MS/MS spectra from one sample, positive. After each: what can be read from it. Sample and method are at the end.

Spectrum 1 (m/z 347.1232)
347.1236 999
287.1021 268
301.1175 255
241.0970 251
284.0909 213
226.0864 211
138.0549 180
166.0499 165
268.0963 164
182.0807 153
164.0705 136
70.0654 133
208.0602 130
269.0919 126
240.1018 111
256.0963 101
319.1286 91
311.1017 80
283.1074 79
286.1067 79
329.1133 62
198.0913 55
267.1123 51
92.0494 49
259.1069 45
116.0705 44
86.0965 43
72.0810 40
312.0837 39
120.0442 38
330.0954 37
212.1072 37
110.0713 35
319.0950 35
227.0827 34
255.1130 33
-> C17H19N2O6+; most likely C17H18N2O6 as [M+H]+. No structure assigned. (p = 0.80). Observed at 2.4 min.
Peaks: 347.1236 C17H19N2O6+ precursor; 329.1133 C17H17N2O5+ loss of H2O; 319.1286 C16H19N2O5+ loss of CO; 311.1017 C17H15N2O4+ loss of 2 H2O; 301.1175 C16H17N2O4+ loss of CH2O2; 287.1021 C15H15N2O4+ loss of C2H4O2; 286.1067 C16H16NO4+ loss of CH3NO2; 284.0909 C16H14NO4+ loss of CH5NO2; 283.1074 C16H15N2O3+ loss of CH2O2 + H2O; 269.0919 C15H13N2O3+ loss of C2H6O3; 268.0963 C16H14NO3+ loss of CH5NO3; 267.1123 C16H15N2O2+ loss of CH4O4; 259.1069 C14H15N2O3+ loss of C3H4O3; 256.0963 C15H14NO3+ loss of C2H5NO3; 255.1130 C15H15N2O2+ loss of C2H4O4; 241.0970 C14H13N2O2+; 240.1018 C15H14NO2+; 226.0864 C14H12NO2+; 212.1072 C14H14NO+; 208.0602 C10H10NO4+; 198.0913 C13H12NO+; 182.0807 C9H12NO3+; 166.0499 C8H8NO3+; 164.0705 C9H10NO2+; 138.0549 C7H8NO2+; 120.0442 C7H6NO+; 116.0705 C5H10NO2+; 92.0494 C6H6N+; 86.0965 C5H12N+; 72.0810 C4H10N+; 70.0654 C4H8N+

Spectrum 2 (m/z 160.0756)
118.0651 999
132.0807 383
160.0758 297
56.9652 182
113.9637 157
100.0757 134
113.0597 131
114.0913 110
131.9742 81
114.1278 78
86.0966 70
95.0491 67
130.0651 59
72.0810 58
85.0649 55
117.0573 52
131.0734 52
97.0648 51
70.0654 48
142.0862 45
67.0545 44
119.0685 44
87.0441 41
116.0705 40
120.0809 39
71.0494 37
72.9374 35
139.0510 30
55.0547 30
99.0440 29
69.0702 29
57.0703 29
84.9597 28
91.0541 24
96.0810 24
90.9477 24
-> Ion formula C10H10NO+; adduct and structure open. Class: Indoles and derivatives. May be an in-source fragment. (p = 1.00). Observed at 2.7 min.
Peaks: 160.0758 C10H10NO+ precursor; 132.0807 C9H10N+ loss of CO; 130.0651 C9H8N+ loss of CH2O; 118.0651 C8H8N+ loss of C2H2O; 95.0491 C6H7O+ loss of C4H3N; 67.0545 C5H7+ loss of C5H3NO

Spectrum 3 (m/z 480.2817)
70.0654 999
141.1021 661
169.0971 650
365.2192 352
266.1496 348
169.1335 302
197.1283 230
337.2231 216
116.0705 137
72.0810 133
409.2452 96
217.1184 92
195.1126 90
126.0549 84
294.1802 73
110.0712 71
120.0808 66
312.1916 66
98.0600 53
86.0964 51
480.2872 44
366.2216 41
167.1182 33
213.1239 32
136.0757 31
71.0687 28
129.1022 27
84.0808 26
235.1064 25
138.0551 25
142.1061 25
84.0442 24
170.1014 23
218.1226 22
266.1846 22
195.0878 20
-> C23H38N5O6+; most likely C23H37N5O6 as [M+H]+. No structure assigned. Class: Polypeptides. (p = 0.99). Observed at 2.4 min.
Peaks: 480.2872 C23H38N5O6+ precursor; 409.2452 C20H33N4O5+ loss of C3H5NO; 365.2192 C18H29N4O4+; 337.2231 C17H29N4O3+; 312.1916 C15H26N3O4+; 294.1802 C15H24N3O3+; 266.1496 C13H20N3O3+; 217.1184 C9H17N2O4+; 197.1283 C10H17N2O2+; 195.1126 C10H15N2O2+; 169.1335 C9H17N2O+; 169.0971 C8H13N2O2+; 141.1021 C7H13N2O+; 126.0549 C6H8NO2+; 120.0808 C8H10N+; 116.0705 C5H10NO2+; 110.0712 C5H8N3+; 98.0600 C5H8NO+; 86.0964 C5H12N+; 72.0810 C4H10N+; 70.0654 C4H8N+
Candidates for C23H37N5O6 [M+H]+, with the chance of each: 0.15 CC(N)C(=O)N1CCCC1C(=O)N1CCCC1C(=O)NC(C(=O)N1CCCC1C(=O)O)C(C)C (in silico); 0.09 CC(N)C(=O)N1CCCC1C(=O)NC(C(=O)N1CCCC1C(=O)N1CCCC1C(=O)O)C(C)C; 0.76 other

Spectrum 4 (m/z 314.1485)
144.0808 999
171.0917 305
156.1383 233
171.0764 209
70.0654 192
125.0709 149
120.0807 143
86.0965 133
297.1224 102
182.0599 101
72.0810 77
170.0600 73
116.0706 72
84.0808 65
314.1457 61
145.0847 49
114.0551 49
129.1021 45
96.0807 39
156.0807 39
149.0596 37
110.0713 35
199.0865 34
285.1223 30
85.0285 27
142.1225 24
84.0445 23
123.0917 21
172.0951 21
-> C17H20N3O3+; most likely C17H19N3O3 as [M+H]+. No structure assigned. (p = 0.91). Observed at 2.9 min.
Peaks: 297.1224 C17H17N2O3+ loss of NH3; 182.0599 C12H8NO+; 171.0917 C11H11N2+; 171.0764 C7H11N2O3+; 170.0600 C11H8NO+; 144.0808 C10H10N+; 129.1021 C6H13N2O+; 125.0709 C6H9N2O+; 120.0807 C8H10N+; 116.0706 C5H10NO2+; 114.0551 C5H8NO2+; 86.0965 C5H12N+; 84.0808 C5H10N+; 72.0810 C4H10N+; 70.0654 C4H8N+
Candidates for C17H19N3O3 [M+H]+, with the chance of each: 0.19 O=C(O)C1CCCN1C(=O)C1Cc2c([nH]c3ccccc23)CN1 (in silico); 0.81 other

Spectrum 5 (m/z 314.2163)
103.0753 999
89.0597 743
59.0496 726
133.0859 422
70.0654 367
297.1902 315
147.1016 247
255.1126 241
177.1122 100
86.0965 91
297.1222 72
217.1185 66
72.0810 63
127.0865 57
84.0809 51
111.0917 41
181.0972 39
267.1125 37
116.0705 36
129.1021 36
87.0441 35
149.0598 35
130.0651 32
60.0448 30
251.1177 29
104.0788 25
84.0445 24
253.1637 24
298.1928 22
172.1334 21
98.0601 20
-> Ion formula C13H32NO7+; adduct and structure open. Class: Organooxygen compounds. (p = 1.00). Observed at 2.4 min.
Peaks: 297.1902 C13H29O7+ loss of NH3; 147.1016 C7H15O3+; 103.0753 C5H11O2+; 89.0597 C4H9O2+; 59.0496 C3H7O+

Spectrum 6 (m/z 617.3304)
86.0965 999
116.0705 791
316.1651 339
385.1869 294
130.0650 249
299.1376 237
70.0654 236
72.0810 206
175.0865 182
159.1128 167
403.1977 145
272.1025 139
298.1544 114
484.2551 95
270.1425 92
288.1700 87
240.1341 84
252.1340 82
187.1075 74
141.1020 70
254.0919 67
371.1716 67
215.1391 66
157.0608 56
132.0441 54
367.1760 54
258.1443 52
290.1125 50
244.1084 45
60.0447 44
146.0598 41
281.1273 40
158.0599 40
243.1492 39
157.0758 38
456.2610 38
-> C30H45N6O8+; most likely C30H44N6O8 as [M+H]+. No structure assigned. Class: Carboxylic acids and derivatives. (p = 0.93). Observed at 3.0 min.
Peaks: 484.2551 C25H34N5O5+; 403.1977 C20H27N4O5+; 371.1716 C19H23N4O4+; 316.1651 C17H22N3O3+; 299.1376 C15H17N5O2+•; 298.1544 C17H20N3O2+; 290.1125 C14H16N3O4+; 288.1700 C16H22N3O2+; 272.1025 C14H14N3O3+; 258.1443 C11H20N3O4+; 254.0919 C14H12N3O2+; 252.1340 C12H18N3O3+; 244.1084 C13H14N3O2+; 240.1341 C11H18N3O3+; 215.1391 C10H19N2O3+; 187.1075 C8H15N2O3+; 175.0865 C10H11N2O+; 159.1128 C7H15N2O2+; 157.0608 C6H9N2O3+; 146.0598 C9H8NO+; 141.1020 C7H13N2O+; 132.0441 C8H6NO+; 130.0650 C9H8N+; 116.0705 C5H10NO2+; 86.0965 C5H12N+; 72.0810 C4H10N+; 70.0654 C4H8N+; 60.0447 C2H6NO+

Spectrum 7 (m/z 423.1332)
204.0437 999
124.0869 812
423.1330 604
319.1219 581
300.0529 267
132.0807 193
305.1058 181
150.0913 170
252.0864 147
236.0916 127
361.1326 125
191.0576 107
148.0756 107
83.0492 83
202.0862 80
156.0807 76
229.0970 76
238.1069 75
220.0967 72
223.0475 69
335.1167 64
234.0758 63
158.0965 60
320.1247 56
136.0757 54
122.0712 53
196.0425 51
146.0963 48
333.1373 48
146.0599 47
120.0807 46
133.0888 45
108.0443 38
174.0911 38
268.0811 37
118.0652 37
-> C18H23N4O6S+; most likely C18H22N4O6S as [M+H]+. No structure assigned. Class: Benzene and substituted derivatives. (p = 0.93). Observed at 2.9 min.
Peaks: 423.1330 C18H23N4O6S+ precursor; 361.1326 C17H21N4O3S+ loss of CH2O3; 335.1167 C15H19N4O3S+ loss of C3H4O3; 333.1373 C16H21N4O2S+ loss of C2H2O4; 300.0529 C12H14NO6S+; 252.0864 C12H14NO5+; 238.1069 C12H16NO4+; 236.0916 C12H14NO4+; 234.0758 C12H12NO4+; 220.0967 C12H14NO3+; 202.0862 C12H12NO2+; 196.0425 C9H10NO2S+; 191.0576 C10H9NO3+•; 158.0965 C11H12N+; 156.0807 C11H10N+; 150.0913 C9H12NO+; 148.0756 C9H10NO+; 146.0963 C10H12N+; 146.0599 C9H8NO+; 136.0757 C8H10NO+; 132.0807 C9H10N+; 124.0869 C6H10N3+; 122.0712 C6H8N3+; 120.0807 C8H10N+; 83.0492 C5H7O+

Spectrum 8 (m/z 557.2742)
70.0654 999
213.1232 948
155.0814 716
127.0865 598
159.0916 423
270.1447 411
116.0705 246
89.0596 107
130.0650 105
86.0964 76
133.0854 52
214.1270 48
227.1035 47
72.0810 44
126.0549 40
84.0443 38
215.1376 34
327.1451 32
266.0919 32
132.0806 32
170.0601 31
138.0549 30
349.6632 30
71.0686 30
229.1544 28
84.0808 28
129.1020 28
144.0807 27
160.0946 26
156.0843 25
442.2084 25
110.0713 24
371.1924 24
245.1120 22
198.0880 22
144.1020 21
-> C27H37N6O7+; most likely C27H36N6O7 as [M+H]+. No structure assigned. Class: Polypeptides. (p = 0.98). Observed at 2.6 min.
Peaks: 270.1447 C12H20N3O4+; 213.1232 C10H17N2O3+; 159.0916 C10H11N2+; 155.0814 C7H11N2O2+; 130.0650 C9H8N+; 127.0865 C6H11N2O+; 116.0705 C5H10NO2+; 86.0964 C5H12N+; 72.0810 C4H10N+; 70.0654 C4H8N+
Candidates for C27H36N6O7 [M+H]+, with the chance of each: 0.22 CC(O)C(NC(=O)C(N)Cc1c[nH]c2ccccc12)C(=O)NCC(=O)N1CCCC1C(=O)N1CCCC1C(=O)O (in silico); 0.78 other

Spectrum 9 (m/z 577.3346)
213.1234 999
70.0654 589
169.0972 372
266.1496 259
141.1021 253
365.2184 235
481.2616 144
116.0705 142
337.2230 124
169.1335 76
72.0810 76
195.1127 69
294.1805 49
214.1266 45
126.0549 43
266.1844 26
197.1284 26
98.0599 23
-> C28H45N6O7+; most likely C28H44N6O7 as [M+H]+. No structure assigned. Class: Polypeptides. (p = 0.97). Observed at 2.5 min.
Peaks: 365.2184 C18H29N4O4+; 294.1805 C15H24N3O3+; 266.1496 C13H20N3O3+; 213.1234 C10H17N2O3+; 195.1127 C10H15N2O2+; 169.1335 C9H17N2O+; 169.0972 C8H13N2O2+; 141.1021 C7H13N2O+; 126.0549 C6H8NO2+; 116.0705 C5H10NO2+; 72.0810 C4H10N+; 70.0654 C4H8N+
Candidates for C28H44N6O7 [M+H]+, with the chance of each: 0.19 CC(N)C(=O)N1CCCC1C(=O)N1CCCC1C(=O)NC(C(=O)N1CCCC1C(=O)N1CCCC1C(=O)O)C(C)C (in silico); 0.81 other

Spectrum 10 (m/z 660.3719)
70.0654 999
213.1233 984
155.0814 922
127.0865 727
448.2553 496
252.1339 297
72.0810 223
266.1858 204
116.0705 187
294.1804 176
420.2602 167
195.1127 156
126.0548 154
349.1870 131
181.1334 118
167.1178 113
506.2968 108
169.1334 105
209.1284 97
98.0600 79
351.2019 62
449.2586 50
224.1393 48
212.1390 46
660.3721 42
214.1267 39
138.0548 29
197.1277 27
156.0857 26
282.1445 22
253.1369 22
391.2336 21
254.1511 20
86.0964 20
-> C32H50N7O8+; most likely C32H49N7O8 as [M+H]+. No structure assigned. Class: Polypeptides. (p = 0.93). Observed at 2.4 min.
Peaks: 660.3721 C32H50N7O8+ precursor; 506.2968 C25H40N5O6+; 448.2553 C22H34N5O5+; 294.1804 C15H24N3O3+; 266.1858 C14H24N3O2+; 252.1339 C12H18N3O3+; 224.1393 C11H18N3O2+; 213.1233 C10H17N2O3+; 212.1390 C10H18N3O2+; 209.1284 C11H17N2O2+; 195.1127 C10H15N2O2+; 181.1334 C10H17N2O+; 169.1334 C9H17N2O+; 167.1178 C9H15N2O+; 155.0814 C7H11N2O2+; 127.0865 C6H11N2O+; 126.0548 C6H8NO2+; 116.0705 C5H10NO2+; 98.0600 C5H8NO+; 72.0810 C4H10N+; 70.0654 C4H8N+
Candidates for C32H49N7O8 [M+H]+, with the chance of each: 0.17 CC(C)C(NC(=O)C1CCCN1C(=O)C1CCCN1C(=O)C1CCCN1C(=O)CN)C(=O)N1CCCC1C(=O)N1CCCC1C(=O)O (in silico); 0.83 other

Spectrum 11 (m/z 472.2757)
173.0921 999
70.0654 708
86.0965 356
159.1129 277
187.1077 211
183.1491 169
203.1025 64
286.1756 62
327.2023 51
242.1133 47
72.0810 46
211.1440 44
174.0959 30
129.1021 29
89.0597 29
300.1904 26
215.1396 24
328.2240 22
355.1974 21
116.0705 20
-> C21H38N5O7+; most likely C21H37N5O7 as [M+H]+. No structure assigned. (p = 0.98). Observed at 2.5 min.
Peaks: 327.2023 C15H27N4O4+; 286.1756 C13H24N3O4+; 242.1133 C10H16N3O4+; 211.1440 C11H19N2O2+; 203.1025 C8H15N2O4+; 187.1077 C8H15N2O3+; 183.1491 C10H19N2O+; 173.0921 C7H13N2O3+; 159.1129 C7H15N2O2+; 86.0965 C5H12N+; 72.0810 C4H10N+; 70.0654 C4H8N+

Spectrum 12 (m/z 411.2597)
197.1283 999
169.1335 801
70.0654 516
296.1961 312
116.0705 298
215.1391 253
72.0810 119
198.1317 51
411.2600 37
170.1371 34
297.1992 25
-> C20H35N4O5+; most likely C20H34N4O5 as [M+H]+. No structure assigned. Class: Polypeptides. (p = 1.00). Observed at 2.5 min.
Peaks: 411.2600 C20H35N4O5+ precursor; 296.1961 C15H26N3O3+; 215.1391 C10H19N2O3+; 197.1283 C10H17N2O2+; 169.1335 C9H17N2O+; 116.0705 C5H10NO2+; 72.0810 C4H10N+; 70.0654 C4H8N+
Candidates for C20H34N4O5 [M+H]+, with the chance of each: 0.21 CC(C)C(N)C(=O)N1CCCC1C(=O)NC(C(=O)N1CCCC1C(=O)O)C(C)C (in silico); 0.04 Pro-Val-Val-Pro, CC(C)C(NC(=O)C1CCCN1)C(=O)NC(C(=O)N1CCCC1C(=O)O)C(C)C; 0.75 other

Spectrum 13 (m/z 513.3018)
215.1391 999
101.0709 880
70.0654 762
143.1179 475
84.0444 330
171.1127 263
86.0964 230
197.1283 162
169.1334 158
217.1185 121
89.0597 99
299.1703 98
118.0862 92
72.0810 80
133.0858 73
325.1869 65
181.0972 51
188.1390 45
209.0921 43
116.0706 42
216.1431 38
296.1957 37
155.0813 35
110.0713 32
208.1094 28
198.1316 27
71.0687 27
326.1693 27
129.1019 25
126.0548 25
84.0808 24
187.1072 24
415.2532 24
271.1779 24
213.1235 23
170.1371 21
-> C23H41N6O7+; most likely C23H40N6O7 as [M+H]+. No structure assigned. (p = 0.90). Observed at 2.4 min.
Peaks: 325.1869 C15H25N4O4+; 299.1703 C13H23N4O4+; 217.1185 C9H17N2O4+; 215.1391 C10H19N2O3+; 209.0921 C10H13N2O3+; 197.1283 C10H17N2O2+; 188.1390 C8H18N3O2+; 181.0972 C9H13N2O2+; 171.1127 C8H15N2O2+; 169.1334 C9H17N2O+; 143.1179 C7H15N2O+; 118.0862 C5H12NO2+; 116.0706 C5H10NO2+; 101.0709 C4H9N2O+; 89.0597 C4H9O2+; 86.0964 C5H12N+; 84.0444 C4H6NO+; 72.0810 C4H10N+; 70.0654 C4H8N+

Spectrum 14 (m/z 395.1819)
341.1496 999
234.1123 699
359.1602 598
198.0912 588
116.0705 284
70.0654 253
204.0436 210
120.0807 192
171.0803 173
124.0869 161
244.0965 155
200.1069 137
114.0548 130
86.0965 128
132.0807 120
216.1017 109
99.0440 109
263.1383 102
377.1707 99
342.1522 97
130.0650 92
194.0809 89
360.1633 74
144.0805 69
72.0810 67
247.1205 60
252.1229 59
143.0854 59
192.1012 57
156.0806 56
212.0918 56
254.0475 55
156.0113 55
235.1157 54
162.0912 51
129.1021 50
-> Ion formula C19H27N2O7+; adduct and structure open. Class: Carboxylic acids and derivatives. (p = 0.92). Observed at 2.3 min.
Peaks: 377.1707 C19H25N2O6+ loss of H2O; 359.1602 C19H23N2O5+ loss of 2 H2O; 341.1496 C19H21N2O4+ loss of 3 H2O; 263.1383 C14H19N2O3+; 252.1229 C13H18NO4+; 244.0965 C14H14NO3+; 234.1123 C13H16NO3+; 216.1017 C13H14NO2+; 212.0918 C10H14NO4+; 200.1069 C13H14NO+; 198.0912 C13H12NO+; 194.0809 C10H12NO3+; 192.1012 C11H14NO2+; 171.0803 C12H11O+; 162.0912 C10H12NO+; 156.0806 C11H10N+; 144.0805 C10H10N+; 143.0854 C11H11+; 132.0807 C9H10N+; 130.0650 C9H8N+; 129.1021 C6H13N2O+; 120.0807 C8H10N+; 116.0705 C5H10NO2+; 114.0548 C5H8NO2+; 99.0440 C5H7O2+; 86.0965 C5H12N+; 72.0810 C4H10N+; 70.0654 C4H8N+

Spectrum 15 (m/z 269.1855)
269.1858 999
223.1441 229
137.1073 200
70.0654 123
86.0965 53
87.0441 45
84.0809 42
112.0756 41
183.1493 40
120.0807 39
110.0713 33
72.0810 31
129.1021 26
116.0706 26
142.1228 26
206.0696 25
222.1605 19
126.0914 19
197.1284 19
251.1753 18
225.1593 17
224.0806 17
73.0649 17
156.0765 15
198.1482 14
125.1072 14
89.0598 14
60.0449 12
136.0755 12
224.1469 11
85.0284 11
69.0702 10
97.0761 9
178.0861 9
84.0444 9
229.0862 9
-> Ion formula probably C14H25N2O3+. (p = 0.65). Observed at 2.5 min.
Peaks: 269.1858 C14H25N2O3+ precursor; 251.1753 C14H23N2O2+ loss of H2O; 225.1593 C12H21N2O2+ loss of C2H4O; 223.1441 C12H19N2O2+ loss of C2H6O; 198.1482 C11H20NO2+ loss of C3H5NO; 197.1284 C10H17N2O2+ loss of C4H8O; 183.1493 C10H19N2O+ loss of C4H6O2; 142.1228 C8H16NO+; 137.1073 C8H13N2+; 136.0755 C8H10NO+; 129.1021 C6H13N2O+; 126.0914 C7H12NO+; 125.1072 C7H13N2+; 120.0807 C8H10N+; 116.0706 C5H10NO2+; 112.0756 C6H10NO+; 97.0761 C5H9N2+; 87.0441 C4H7O2+; 86.0965 C5H12N+; 85.0284 C4H5O2+; 84.0809 C5H10N+; 73.0649 C4H9O+; 72.0810 C4H10N+; 70.0654 C4H8N+; 69.0702 C5H9+; 60.0449 C2H6NO+

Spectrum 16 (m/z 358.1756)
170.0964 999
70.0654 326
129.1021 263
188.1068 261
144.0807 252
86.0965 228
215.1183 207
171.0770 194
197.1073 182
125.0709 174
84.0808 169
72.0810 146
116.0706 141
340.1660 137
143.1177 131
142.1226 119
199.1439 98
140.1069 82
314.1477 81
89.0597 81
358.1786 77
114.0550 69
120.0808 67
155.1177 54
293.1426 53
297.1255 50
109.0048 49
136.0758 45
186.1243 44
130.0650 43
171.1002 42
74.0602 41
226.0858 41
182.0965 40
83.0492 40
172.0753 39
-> Ion formula probably C19H24N3O4+. (p = 0.59). Observed at 2.9 min.
Peaks: 358.1786 C19H24N3O4+ precursor; 340.1660 C19H22N3O3+ loss of H2O; 226.0858 C14H12NO2+; 215.1183 C13H15N2O+; 199.1439 C10H19N2O2+; 197.1073 C13H13N2+; 188.1068 C12H14NO+; 186.1243 C8H16N3O2+; 182.0965 C13H12N+; 171.0770 C7H11N2O3+; 170.0964 C12H12N+; 155.1177 C8H15N2O+; 144.0807 C10H10N+; 143.1177 C7H15N2O+; 142.1226 C8H16NO+; 140.1069 C8H14NO+; 136.0758 C8H10NO+; 130.0650 C9H8N+; 129.1021 C6H13N2O+; 125.0709 C6H9N2O+; 120.0808 C8H10N+; 116.0706 C5H10NO2+; 114.0550 C5H8NO2+; 86.0965 C5H12N+; 84.0808 C5H10N+; 83.0492 C5H7O+; 74.0602 C3H8NO+; 72.0810 C4H10N+; 70.0654 C4H8N+

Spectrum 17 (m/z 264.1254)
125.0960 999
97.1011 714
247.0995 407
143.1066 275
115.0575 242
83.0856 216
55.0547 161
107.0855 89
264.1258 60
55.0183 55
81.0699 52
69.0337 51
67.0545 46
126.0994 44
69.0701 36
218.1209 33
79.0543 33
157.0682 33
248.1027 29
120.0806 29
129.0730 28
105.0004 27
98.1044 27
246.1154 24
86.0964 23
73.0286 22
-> Ion formula C11H22NO4S+; adduct and structure open. Class: Carboxylic acids and derivatives. (p = 1.00). Observed at 3.0 min.
Peaks: 264.1258 C11H22NO4S+ precursor; 247.0995 C11H19O4S+ loss of NH3; 143.1066 C8H15O2+; 125.0960 C8H13O+; 115.0575 C6H11S+; 107.0855 C8H11+; 97.1011 C7H13+; 83.0856 C6H11+; 81.0699 C6H9+; 69.0337 C4H5O+; 67.0545 C5H7+; 55.0547 C4H7+; 55.0183 C3H3O+

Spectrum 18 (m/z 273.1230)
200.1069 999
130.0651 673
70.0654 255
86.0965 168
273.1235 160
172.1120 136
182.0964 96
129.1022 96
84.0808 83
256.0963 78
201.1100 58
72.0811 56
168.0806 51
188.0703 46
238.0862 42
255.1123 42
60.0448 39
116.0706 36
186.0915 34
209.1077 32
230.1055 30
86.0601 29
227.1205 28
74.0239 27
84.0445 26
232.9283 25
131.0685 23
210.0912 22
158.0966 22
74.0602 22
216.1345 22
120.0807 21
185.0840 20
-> C15H17N2O3+; most likely C15H16N2O3 as [M+H]+. No structure assigned. (p = 0.91). Observed at 2.5 min.
Peaks: 273.1235 C15H17N2O3+ precursor; 256.0963 C15H14NO3+ loss of NH3; 255.1123 C15H15N2O2+ loss of H2O; 238.0862 C15H12NO2+ loss of H2O + NH3; 200.1069 C13H14NO+ loss of C2H3NO2; 188.0703 C11H10NO2+ loss of C4H7NO; 182.0964 C13H12N+ loss of C2H5NO3; 172.1120 C12H14N+; 168.0806 C12H10N+; 130.0651 C9H8N+; 86.0965 C5H12N+; 84.0808 C5H10N+; 72.0811 C4H10N+; 70.0654 C4H8N+

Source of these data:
Organism: Homo sapiens
Instrument: Q Exactive
Study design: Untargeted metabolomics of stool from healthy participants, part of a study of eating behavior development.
Run details: material: stool; extract: ethanol-water (9:1); method: C18 RP-UHPLC, Q Exactive, positive mode; clinical group: healthy
Project: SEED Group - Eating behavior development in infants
